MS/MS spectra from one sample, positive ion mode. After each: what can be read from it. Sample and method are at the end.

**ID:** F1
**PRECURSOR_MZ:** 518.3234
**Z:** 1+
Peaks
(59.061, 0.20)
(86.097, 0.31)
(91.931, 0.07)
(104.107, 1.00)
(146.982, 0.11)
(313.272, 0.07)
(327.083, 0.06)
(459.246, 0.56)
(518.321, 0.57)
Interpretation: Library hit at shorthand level: LPC 16:0 | C24H50NO7P | [M+Na]+. Elutes at 4.9 min.

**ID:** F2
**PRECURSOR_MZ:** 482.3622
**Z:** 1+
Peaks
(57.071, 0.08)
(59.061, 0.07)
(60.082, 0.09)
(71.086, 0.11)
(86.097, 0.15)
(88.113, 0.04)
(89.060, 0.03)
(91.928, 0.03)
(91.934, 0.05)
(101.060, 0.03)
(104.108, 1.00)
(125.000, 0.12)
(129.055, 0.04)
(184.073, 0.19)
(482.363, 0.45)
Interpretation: LPC O-16:0, C24H52NO6P, [M+H]+ (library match). The spectrum gives chain length, not branching or attachment site. Elutes at 4.7 min.

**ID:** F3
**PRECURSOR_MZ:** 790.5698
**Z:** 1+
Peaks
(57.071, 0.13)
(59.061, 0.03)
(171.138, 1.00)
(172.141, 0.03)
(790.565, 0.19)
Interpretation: Unknown. Elutes at 4.8 min.

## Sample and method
Organism or sample type: Homo sapiens
Mass spectrometer: Q-Exactive
Preparation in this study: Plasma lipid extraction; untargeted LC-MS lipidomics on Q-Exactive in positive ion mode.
Material: plasma
Clinical group: early-stage lung cancer
Method: positive mode LC-MS, Q-Exactive
Project: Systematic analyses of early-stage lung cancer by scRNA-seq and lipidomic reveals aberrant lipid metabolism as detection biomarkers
